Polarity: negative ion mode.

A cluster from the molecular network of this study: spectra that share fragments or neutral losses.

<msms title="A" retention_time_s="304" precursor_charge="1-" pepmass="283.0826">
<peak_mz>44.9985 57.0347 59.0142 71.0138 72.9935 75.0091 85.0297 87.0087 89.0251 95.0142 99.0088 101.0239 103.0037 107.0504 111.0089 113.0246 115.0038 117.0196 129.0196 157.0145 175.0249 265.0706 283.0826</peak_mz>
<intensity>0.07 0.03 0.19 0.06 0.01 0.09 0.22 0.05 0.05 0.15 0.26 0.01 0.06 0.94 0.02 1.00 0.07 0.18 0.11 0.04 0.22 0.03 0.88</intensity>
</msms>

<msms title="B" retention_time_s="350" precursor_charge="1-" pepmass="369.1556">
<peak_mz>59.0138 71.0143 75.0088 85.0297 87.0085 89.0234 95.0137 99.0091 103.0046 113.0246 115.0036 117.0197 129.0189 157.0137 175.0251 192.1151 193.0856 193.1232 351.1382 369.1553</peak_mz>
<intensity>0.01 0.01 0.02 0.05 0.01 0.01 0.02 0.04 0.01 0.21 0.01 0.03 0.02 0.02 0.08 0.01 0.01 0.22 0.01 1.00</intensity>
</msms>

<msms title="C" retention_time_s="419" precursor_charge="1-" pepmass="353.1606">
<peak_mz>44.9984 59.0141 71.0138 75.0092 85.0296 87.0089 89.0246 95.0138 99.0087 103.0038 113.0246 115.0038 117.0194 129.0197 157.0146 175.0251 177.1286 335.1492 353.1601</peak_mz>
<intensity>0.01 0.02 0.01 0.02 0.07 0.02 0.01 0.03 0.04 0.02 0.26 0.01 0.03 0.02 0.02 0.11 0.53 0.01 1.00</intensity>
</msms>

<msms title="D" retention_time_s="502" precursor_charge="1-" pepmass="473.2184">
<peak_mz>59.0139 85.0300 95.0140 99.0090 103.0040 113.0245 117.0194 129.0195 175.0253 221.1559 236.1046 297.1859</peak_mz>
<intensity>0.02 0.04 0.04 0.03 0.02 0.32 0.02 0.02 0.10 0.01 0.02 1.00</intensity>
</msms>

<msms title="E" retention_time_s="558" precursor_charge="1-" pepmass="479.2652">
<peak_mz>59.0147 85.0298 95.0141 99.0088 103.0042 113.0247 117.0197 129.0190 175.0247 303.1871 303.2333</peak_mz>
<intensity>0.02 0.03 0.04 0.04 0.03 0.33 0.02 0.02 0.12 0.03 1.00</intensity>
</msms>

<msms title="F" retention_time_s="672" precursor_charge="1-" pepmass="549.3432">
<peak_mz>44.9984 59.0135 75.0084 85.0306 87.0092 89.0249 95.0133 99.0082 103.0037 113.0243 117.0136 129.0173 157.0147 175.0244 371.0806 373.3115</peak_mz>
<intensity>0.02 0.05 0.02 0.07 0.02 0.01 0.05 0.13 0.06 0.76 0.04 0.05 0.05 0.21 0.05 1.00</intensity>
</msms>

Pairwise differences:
C - A: 70.0780 (+C5H10)
B - A: 86.0729 (+C5H10O)
F - C: 196.1825 (+C13H24O)
E - C: 126.1046 (+C8H14O)
D - C: 120.0578 (+C8H8O)

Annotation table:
A: [M-H]-, C13H16O7, Cc1ccc(OC2OC(C(=O)O)C(O)C(O)C2O)cc1, P-cresol glucuronide [level 2] No standard was run, so an isomer is possible.
C: Level 3: related to the [M-H]- ion of Phenyl glucuronide, O=C(O)C1OC(Oc2ccccc2)C(O)C(O)C1O, with +C6H12 (+84.0939 Da). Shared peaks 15, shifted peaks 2. That gives C18H26O7 ([M-H]-). The formula is firmer than the structure.
B: Composition C18H25O8-; not identified further.
F: Composition C31H49O8-; not identified further. Estimated probability 0.93.
E: Likely formula C26H40O8 ([M-H]-, ion C26H39O8-).
D: Likely formula C26H34O8 ([M-H]-, ion C26H33O8-). Estimated probability 0.90.
